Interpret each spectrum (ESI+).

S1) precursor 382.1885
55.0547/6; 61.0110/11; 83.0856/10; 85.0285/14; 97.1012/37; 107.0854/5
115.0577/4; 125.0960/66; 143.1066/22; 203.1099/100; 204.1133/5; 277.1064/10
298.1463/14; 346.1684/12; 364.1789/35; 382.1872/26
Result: Tentative composition C16H32NO7S+. Confidence 0.51. Retention time: 191 s.
Annotated peaks: 55.0547 = C4H7+; 61.0110 = C2H5S+; 83.0856 = C6H11+; 85.0285 = C4H5O2+; 97.1012 = C7H13+; 107.0854 = C8H11+; 115.0577 = C6H11S+; 125.0960 = C8H13O+; 143.1066 = C8H15O2+; 203.1099 = C10H19O2S+; 298.1463 = C15H24NO3S+; 346.1684 = C16H28NO5S+; 364.1789 = C16H30NO6S+; 382.1872 = C16H32NO7S+ (precursor)

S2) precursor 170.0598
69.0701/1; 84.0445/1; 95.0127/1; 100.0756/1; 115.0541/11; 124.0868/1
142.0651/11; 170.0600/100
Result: Ion formula C11H8NO+; adduct and structure open. Confidence 1.00. Retention time: 188 s.
Annotated peaks: 115.0541 = C9H7+; 142.0651 = C10H8N+; 170.0600 = C11H8NO+ (precursor)
Structure candidates for C11H9NO2 [M+H-H2O]+, most likely first: Indoleacrylic acid, O=C(O)C=Cc1c[nH]c2ccccc12 (0.30); 3-amino-2-naphthoic acid, Nc1cc2ccccc2cc1C(=O)O (0.04); none of these (0.66)

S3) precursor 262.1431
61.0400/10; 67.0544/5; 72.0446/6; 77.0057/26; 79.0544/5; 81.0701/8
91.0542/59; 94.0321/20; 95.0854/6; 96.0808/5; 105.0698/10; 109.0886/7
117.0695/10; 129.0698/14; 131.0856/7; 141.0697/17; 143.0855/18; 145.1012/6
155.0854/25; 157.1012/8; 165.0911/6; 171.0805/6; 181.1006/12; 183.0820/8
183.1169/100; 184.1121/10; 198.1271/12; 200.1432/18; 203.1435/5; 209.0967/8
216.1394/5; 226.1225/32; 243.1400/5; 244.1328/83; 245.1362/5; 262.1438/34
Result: C15H20NO3+; most likely C15H19NO3 as [M+H]+. No structure assigned. Confidence 0.95. Retention time: 187 s.
Annotated peaks: 67.0544 = C5H7+; 72.0446 = C3H6NO+; 79.0544 = C6H7+; 81.0701 = C6H9+; 91.0542 = C7H7+; 95.0854 = C7H11+; 96.0808 = C6H10N+; 105.0698 = C8H9+; 117.0695 = C9H9+; 129.0698 = C10H9+; 131.0856 = C10H11+; 141.0697 = C11H9+; 143.0855 = C11H11+; 145.1012 = C11H13+; 155.0854 = C12H11+; 157.1012 = C12H13+; 165.0911 = C10H13O2+; 171.0805 = C12H11O+; 181.1006 = C14H13+; 183.1169 = C14H15+; 184.1121 = C13H14N+; 198.1271 = C14H16N+; 200.1432 = C14H18N+; 203.1435 = C14H19O+; 209.0967 = C15H13O+; 226.1225 = C15H16NO+; 244.1328 = C15H18NO2+; 262.1438 = C15H20NO3+ (precursor)

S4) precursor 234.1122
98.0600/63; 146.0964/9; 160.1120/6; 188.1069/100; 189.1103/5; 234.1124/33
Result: Ion formula C13H16NO3+; adduct and structure open. Confidence 1.00. Retention time: 205 s.
Annotated peaks: 98.0600 = C5H8NO+; 146.0964 = C10H12N+; 160.1120 = C11H14N+; 188.1069 = C12H14NO+; 234.1124 = C13H16NO3+ (precursor)

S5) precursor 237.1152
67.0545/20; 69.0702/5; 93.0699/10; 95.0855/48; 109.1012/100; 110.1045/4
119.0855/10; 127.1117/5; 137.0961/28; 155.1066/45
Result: C10H21O4S+; most likely C10H20O4S as [M+H]+. No structure assigned. Class: Hydroxy acids and derivatives. Confidence 0.93. Retention time: 178 s.
Annotated peaks: 67.0545 = C5H7+; 69.0702 = C5H9+; 93.0699 = C7H9+; 95.0855 = C7H11+; 109.1012 = C8H13+; 119.0855 = C9H11+; 127.1117 = C8H15O+; 137.0961 = C9H13O+; 155.1066 = C9H15O2+
Structure candidates for C10H20O4S [M+H]+, most likely first: C[S+]([O-])CCCCCCC(O)CC(=O)O (in silico) (0.07); C[S+]([O-])CCCCCC(O)CCC(=O)O (in silico) (0.04); none of these (0.89)

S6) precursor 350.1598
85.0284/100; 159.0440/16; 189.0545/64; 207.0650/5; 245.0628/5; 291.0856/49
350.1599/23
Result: Ion formula C18H24NO6+; adduct and structure open. Confidence 0.92. Retention time: 201 s.
Annotated peaks: 85.0284 = C4H5O2+; 159.0440 = C10H7O2+; 189.0545 = C11H9O3+; 207.0650 = C11H11O4+; 291.0856 = C15H15O6+; 350.1599 = C18H24NO6+ (precursor)

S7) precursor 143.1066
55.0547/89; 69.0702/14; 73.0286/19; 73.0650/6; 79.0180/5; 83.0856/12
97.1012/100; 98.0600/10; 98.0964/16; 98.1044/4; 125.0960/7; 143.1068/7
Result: Ion formula C8H15O2+; adduct and structure open. Confidence 1.00. May be an in-source fragment of S1. Retention time: 194 s.
Annotated peaks: 55.0547 = C4H7+; 69.0702 = C5H9+; 73.0286 = C3H5O2+; 73.0650 = C4H9O+; 83.0856 = C6H11+; 97.1012 = C7H13+; 125.0960 = C8H13O+; 143.1068 = C8H15O2+ (precursor)

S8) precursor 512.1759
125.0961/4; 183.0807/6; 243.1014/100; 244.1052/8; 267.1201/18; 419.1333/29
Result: C23H30NO12+; most likely C23H26O12 as [M+NH4]+. No structure assigned. Confidence 0.93. Retention time: 202 s.
Annotated peaks: 125.0961 = C8H13O+; 183.0807 = C13H11O+; 243.1014 = C15H15O3+; 419.1333 = C21H23O9+

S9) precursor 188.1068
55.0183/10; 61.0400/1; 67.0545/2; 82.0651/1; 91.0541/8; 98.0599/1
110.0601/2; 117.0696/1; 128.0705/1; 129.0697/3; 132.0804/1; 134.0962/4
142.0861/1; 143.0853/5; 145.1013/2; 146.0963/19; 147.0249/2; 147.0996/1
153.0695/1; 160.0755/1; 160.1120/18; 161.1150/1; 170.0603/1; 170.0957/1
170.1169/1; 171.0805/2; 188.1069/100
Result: Ion formula C12H14NO+; adduct and structure open. Confidence 0.97. Possibly an in-source product of S4. Retention time: 206 s.
Annotated peaks: 55.0183 = C3H3O+; 67.0545 = C5H7+; 82.0651 = C5H8N+; 91.0541 = C7H7+; 98.0599 = C5H8NO+; 110.0601 = C6H8NO+; 117.0696 = C9H9+; 129.0697 = C10H9+; 132.0804 = C9H10N+; 134.0962 = C9H12N+; 143.0853 = C11H11+; 145.1013 = C11H13+; 146.0963 = C10H12N+; 153.0695 = C12H9+; 160.0755 = C10H10NO+; 160.1120 = C11H14N+; 170.0957 = C12H12N+; 171.0805 = C12H11O+; 188.1069 = C12H14NO+ (precursor)

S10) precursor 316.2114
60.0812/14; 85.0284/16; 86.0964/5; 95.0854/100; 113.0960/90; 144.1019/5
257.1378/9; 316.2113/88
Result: C16H30NO5+; most likely C16H29NO5 as [M+H]+. No structure assigned. Confidence 0.90. Retention time: 183 s.
Annotated peaks: 60.0812 = C3H10N+; 85.0284 = C4H5O2+; 86.0964 = C5H12N+; 95.0854 = C7H11+; 113.0960 = C7H13O+; 144.1019 = C7H14NO2+; 257.1378 = C13H21O5+; 316.2113 = C16H30NO5+ (precursor)

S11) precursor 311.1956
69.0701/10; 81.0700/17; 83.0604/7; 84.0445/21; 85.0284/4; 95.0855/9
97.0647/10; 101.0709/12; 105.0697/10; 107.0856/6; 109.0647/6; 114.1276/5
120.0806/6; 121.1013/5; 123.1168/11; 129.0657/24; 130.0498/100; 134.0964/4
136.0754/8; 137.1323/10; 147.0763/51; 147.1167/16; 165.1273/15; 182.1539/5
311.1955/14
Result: C16H27N2O4+; most likely C16H26N2O4 as [M+H]+. No structure assigned. Class: Carboxylic acids and derivatives. Confidence 0.96. Retention time: 179 s.
Annotated peaks: 69.0701 = C5H9+; 81.0700 = C6H9+; 83.0604 = C4H7N2+; 84.0445 = C4H6NO+; 85.0284 = C4H5O2+; 95.0855 = C7H11+; 97.0647 = C6H9O+; 101.0709 = C4H9N2O+; 105.0697 = C8H9+; 107.0856 = C8H11+; 109.0647 = C7H9O+; 114.1276 = C7H16N+; 120.0806 = C8H10N+; 121.1013 = C9H13+; 123.1168 = C9H15+; 129.0657 = C5H9N2O2+; 130.0498 = C5H8NO3+; 134.0964 = C9H12N+; 136.0754 = C8H10NO+; 137.1323 = C10H17+; 147.0763 = C5H11N2O3+; 147.1167 = C11H15+; 165.1273 = C11H17O+; 182.1539 = C11H20NO+; 311.1955 = C16H27N2O4+ (precursor)

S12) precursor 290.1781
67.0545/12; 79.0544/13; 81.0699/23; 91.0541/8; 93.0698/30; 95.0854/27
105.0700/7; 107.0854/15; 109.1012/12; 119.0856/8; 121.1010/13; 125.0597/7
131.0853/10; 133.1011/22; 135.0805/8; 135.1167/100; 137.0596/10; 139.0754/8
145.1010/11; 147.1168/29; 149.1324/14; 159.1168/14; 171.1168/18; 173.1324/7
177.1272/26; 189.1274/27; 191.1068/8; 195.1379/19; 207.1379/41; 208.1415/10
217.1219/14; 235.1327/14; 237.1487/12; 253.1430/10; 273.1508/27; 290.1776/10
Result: C14H28NO3S+; most likely C14H24O3S as [M+NH4]+. No structure assigned. Confidence 0.72. Retention time: 191 s.
Annotated peaks: 67.0545 = C5H7+; 79.0544 = C6H7+; 81.0699 = C6H9+; 91.0541 = C7H7+; 93.0698 = C7H9+; 95.0854 = C7H11+; 105.0700 = C8H9+; 107.0854 = C8H11+; 109.1012 = C8H13+; 119.0856 = C9H11+; 121.1010 = C9H13+; 125.0597 = C7H9O2+; 131.0853 = C10H11+; 133.1011 = C10H13+; 135.0805 = C9H11O+; 135.1167 = C10H15+; 137.0596 = C8H9O2+; 139.0754 = C8H11O2+; 145.1010 = C11H13+; 147.1168 = C11H15+; 149.1324 = C11H17+; 159.1168 = C12H15+; 171.1168 = C13H15+; 173.1324 = C13H17+; 177.1272 = C12H17O+; 189.1274 = C13H17O+; 195.1379 = C12H19O2+; 207.1379 = C13H19O2+; 273.1508 = C14H25O3S+; 290.1776 = C14H28NO3S+ (precursor)

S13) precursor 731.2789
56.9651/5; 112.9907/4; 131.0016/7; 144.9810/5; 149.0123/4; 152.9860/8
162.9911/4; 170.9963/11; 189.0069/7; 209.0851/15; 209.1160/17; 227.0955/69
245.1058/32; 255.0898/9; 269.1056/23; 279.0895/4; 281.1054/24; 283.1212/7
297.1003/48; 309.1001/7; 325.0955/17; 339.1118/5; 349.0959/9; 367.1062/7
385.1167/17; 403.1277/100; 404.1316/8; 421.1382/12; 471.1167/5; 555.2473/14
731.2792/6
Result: Not annotated. Retention time: 193 s.

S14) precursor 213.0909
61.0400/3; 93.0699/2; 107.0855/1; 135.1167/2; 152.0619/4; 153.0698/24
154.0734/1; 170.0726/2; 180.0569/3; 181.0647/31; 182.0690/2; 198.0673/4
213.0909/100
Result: Ion formula C14H13O2+; adduct and structure open. Confidence 1.00. Retention time: 193 s.
Annotated peaks: 93.0699 = C7H9+; 152.0619 = C12H8+•; 153.0698 = C12H9+; 181.0647 = C13H9O+; 198.0673 = C13H10O2+•; 213.0909 = C14H13O2+ (precursor)

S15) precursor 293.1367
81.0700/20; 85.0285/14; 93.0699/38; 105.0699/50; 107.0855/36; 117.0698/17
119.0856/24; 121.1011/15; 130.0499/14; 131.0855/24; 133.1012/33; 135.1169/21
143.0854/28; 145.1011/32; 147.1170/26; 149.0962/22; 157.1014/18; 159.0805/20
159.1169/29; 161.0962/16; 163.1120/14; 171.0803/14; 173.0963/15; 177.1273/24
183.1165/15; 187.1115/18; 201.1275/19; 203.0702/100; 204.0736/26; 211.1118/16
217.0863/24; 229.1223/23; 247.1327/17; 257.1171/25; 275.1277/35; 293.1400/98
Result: Not annotated. Retention time: 194 s.

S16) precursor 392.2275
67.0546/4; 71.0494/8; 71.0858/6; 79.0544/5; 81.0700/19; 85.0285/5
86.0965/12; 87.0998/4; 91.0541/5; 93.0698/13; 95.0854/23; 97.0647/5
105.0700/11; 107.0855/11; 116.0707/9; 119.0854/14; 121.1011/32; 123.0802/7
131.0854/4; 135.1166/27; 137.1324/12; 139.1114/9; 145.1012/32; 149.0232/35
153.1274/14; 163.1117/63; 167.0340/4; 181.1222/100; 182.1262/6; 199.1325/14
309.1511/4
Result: C18H34NO8+; most likely C18H30O8 as [M+NH4]+. No structure assigned. Confidence 0.98. Retention time: 193 s.
Annotated peaks: 67.0546 = C5H7+; 71.0494 = C4H7O+; 71.0858 = C5H11+; 79.0544 = C6H7+; 81.0700 = C6H9+; 85.0285 = C4H5O2+; 91.0541 = C7H7+; 93.0698 = C7H9+; 95.0854 = C7H11+; 97.0647 = C6H9O+; 105.0700 = C8H9+; 107.0855 = C8H11+; 119.0854 = C9H11+; 121.1011 = C9H13+; 123.0802 = C8H11O+; 131.0854 = C10H11+; 135.1166 = C10H15+; 137.1324 = C10H17+; 139.1114 = C9H15O+; 145.1012 = C11H13+; 149.0232 = C8H5O3+; 153.1274 = C10H17O+; 163.1117 = C11H15O+; 167.0340 = C8H7O4+; 181.1222 = C11H17O2+; 199.1325 = C11H19O3+

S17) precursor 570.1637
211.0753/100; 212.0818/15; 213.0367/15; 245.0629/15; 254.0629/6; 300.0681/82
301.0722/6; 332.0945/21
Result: No annotation. Retention time: 179 s.

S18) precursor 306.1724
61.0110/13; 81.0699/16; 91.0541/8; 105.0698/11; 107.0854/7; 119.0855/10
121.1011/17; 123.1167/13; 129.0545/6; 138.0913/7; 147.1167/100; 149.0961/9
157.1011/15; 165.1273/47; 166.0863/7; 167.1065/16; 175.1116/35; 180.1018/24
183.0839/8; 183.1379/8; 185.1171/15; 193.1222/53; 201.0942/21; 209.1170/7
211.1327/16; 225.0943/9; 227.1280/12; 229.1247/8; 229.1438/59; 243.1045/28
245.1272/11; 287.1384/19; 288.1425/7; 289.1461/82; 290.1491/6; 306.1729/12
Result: Precursor ion composition C14H28NO4S+; no structure assigned. Retention time: 205 s.
Annotated peaks: 61.0110 = C2H5S+; 81.0699 = C6H9+; 91.0541 = C7H7+; 105.0698 = C8H9+; 107.0854 = C8H11+; 119.0855 = C9H11+; 121.1011 = C9H13+; 123.1167 = C9H15+; 129.0545 = C6H9O3+; 138.0913 = C8H12NO+; 147.1167 = C11H15+; 149.0961 = C10H13O+; 157.1011 = C12H13+; 165.1273 = C11H17O+; 166.0863 = C9H12NO2+; 167.1065 = C10H15O2+; 175.1116 = C12H15O+; 183.1379 = C11H19O2+; 185.1171 = C10H17O3+; 193.1222 = C12H17O2+; 201.0942 = C10H17O2S+; 209.1170 = C12H17O3+; 211.1327 = C12H19O3+; 225.0943 = C12H17O2S+; 227.1280 = C12H19O4+; 229.1247 = C12H21O2S+; 229.1438 = C12H21O4+; 243.1045 = C12H19O3S+; 289.1461 = C14H25O4S+; 306.1729 = C14H28NO4S+ (precursor)

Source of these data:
Species: Homo sapiens
Instrument: Q Exactive
Preparation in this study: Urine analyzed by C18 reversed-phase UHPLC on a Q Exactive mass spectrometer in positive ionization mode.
Method: C18 RP-UHPLC positive mode, Q Exactive
Material: urine
Clinical group: type 1 diabetes
Dataset: SEED Grants - - Urine
Tags: GNPS, Urine, SEED Grants, Metabolomics
Accession: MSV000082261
